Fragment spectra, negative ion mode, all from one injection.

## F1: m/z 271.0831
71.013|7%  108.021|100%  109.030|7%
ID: [M-H]- of Arbutin (C12H16O7); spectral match. OCC1OC(Oc2ccc(O)cc2)C(O)C(O)C1O Isomers are not excluded. (Organic oxygen compounds > Organooxygen compounds). Energy setting: 27.5.
Fragment ions: 109.030 = C6H5O2-

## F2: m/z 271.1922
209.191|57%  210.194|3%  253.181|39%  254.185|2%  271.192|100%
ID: Ion C15H27O4-, likely [M-H]- of C15H28O4; structure open. Likely class: Fatty Acyls. Energy setting: 27.5.
Possible structures for C15H28O4 [M-H]- (probability): Pentadecanedioic acid, O=C(O)CCCCCCCCCCCCCC(=O)O, p=0.46 | 2,6,10-trimethyldodecanedioic acid, CC(CCCC(C)CC(=O)O)CCCC(C)C(=O)O, p=0.04 | something else, p=0.50
Fragment ions: 209.191 = C14H25O- | 253.181 = C15H25O3- | 271.192 = precursor

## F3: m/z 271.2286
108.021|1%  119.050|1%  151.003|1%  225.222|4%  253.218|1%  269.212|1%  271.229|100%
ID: Composition C16H31O3-; not identified further. Likely class: Fatty Acyls. Energy setting: 27.5.
Fragment ions: 225.222 = C15H29O- | 253.218 = C16H29O2- | 271.229 = precursor

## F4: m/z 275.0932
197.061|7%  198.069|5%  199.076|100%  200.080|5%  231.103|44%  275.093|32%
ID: Composition C15H15O5-; not identified further. Energy setting: 27.5.
Fragment ions: 197.061 = C13H9O2- | 199.076 = C13H11O2- | 231.103 = C14H15O3- | 275.093 = precursor

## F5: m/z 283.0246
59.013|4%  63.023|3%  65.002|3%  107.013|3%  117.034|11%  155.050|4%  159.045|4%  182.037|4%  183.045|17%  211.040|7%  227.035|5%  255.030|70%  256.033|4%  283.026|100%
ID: Ion C15H7O6-, likely [M-H]- of C15H8O6; structure open. Energy setting: 27.5.
Possible structures for C15H8O6 [M-H]- (probability): Lupinalbin A, O=c1c2c(O)cc(O)cc2oc2oc3cc(O)ccc3c12, p=0.05 | 1,3,7-trihydroxy-[1]benzofuro[3,2-b]chromen-11-one, O=c1c2oc3ccc(O)cc3c2oc2cc(O)cc(O)c12, p=0.04 | O=c1c(O)c(-c2ccc(O)cc2)oc2c3c(cc(O)c12)O3 (in silico), p=0.03 | something else, p=0.88
Fragment ions: 183.045 = C12H7O2- | 211.040 = C13H7O3- | 227.035 = C13H7O4- | 283.026 = precursor

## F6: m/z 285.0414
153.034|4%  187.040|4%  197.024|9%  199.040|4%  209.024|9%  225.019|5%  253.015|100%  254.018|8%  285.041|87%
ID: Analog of 1,3,6,8-tetrahydroxy-2-(methoxymethyl)anthracene-9,10-dione (COCc1c(O)cc2c(c1O)C(=O)c1c(O)cc(O)cc1C2=O); mass difference -30.0106, -CH2O. So [M-H]- of C15H10O6. The scaffold is a hypothesis. Energy setting: 27.5.
Fragment ions: 187.040 = C11H7O3- | 199.040 = C12H7O3- | 285.041 = precursor

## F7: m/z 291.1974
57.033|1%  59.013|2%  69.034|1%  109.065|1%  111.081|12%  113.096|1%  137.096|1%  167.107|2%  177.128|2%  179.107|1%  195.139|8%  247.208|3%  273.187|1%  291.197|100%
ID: [M-H]- of FA 18:4;O, C18H28O3; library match, given at the level the spectrum supports. (fatty acid). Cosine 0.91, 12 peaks. Energy setting: 27.5.
Fragment ions: 167.107 = C10H15O2- | 179.107 = C11H15O2- | 195.139 = C12H19O2- | 247.208 = C17H27O- | 273.187 = C18H25O2- | 291.197 = precursor

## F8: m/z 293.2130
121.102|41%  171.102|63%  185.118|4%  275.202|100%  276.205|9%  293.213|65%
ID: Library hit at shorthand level: FA 18:3;O | C18H30O3 | [M-H]-. Class: fatty acid. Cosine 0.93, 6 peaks. Energy setting: 27.5.
Fragment ions: 121.102 = C9H13- | 171.102 = C9H15O3- | 185.118 = C10H17O3- | 275.202 = C18H27O2- | 293.213 = precursor

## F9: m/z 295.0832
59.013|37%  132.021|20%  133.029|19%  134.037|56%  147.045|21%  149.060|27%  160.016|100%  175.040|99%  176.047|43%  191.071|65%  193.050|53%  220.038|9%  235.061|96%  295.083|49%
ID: Composition C14H15O7-; not identified further. Likely class: Cinnamic acids and derivatives. Energy setting: 27.5.
Fragment ions: 133.029 = C8H5O2- | 134.037 = C8H6O2-• | 147.045 = C9H7O2- | 149.060 = C9H9O2- | 175.040 = C10H7O3- | 176.047 = C10H8O3-• | 191.071 = C11H11O3- | 193.050 = C10H9O4- | 235.061 = C12H11O5- | 295.083 = precursor

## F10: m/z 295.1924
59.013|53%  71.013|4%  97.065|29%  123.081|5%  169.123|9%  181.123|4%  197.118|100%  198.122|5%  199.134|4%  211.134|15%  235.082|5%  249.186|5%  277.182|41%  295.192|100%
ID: Composition C17H27O4-; not identified further. Energy setting: 27.5.
Fragment ions: 169.123 = C10H17O2- | 197.118 = C11H17O3- | 199.134 = C11H19O3- | 211.134 = C12H19O3- | 249.186 = C16H25O2- | 277.182 = C17H25O3- | 295.192 = precursor

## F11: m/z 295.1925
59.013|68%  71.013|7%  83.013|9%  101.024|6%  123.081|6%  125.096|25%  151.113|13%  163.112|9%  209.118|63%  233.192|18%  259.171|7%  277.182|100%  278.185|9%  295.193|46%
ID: Composition C17H27O4-; not identified further. Energy setting: 27.5.
Fragment ions: 123.081 = C8H11O- | 151.113 = C10H15O- | 163.112 = C11H15O- | 209.118 = C12H17O3- | 233.192 = C16H25O- | 259.171 = C17H23O2- | 277.182 = C17H25O3- | 295.193 = precursor

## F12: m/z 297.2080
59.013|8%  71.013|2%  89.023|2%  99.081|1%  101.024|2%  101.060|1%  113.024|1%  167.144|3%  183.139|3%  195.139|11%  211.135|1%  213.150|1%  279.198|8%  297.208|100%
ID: Composition C17H29O4-; not identified further. Likely class: Fatty Acyls. Energy setting: 27.5.
Fragment ions: 113.024 = C5H5O3- | 167.144 = C11H19O- | 183.139 = C11H19O2- | 195.139 = C12H19O2- | 211.135 = C12H19O3- | 213.150 = C12H21O3- | 279.198 = C17H27O3- | 297.208 = precursor

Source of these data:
Study organism: Macadamia ternifolia
Instrument: Q Exactive
Project: Reference metabolome of Macadamia ternifolia, several tissues, redundant spectra removed
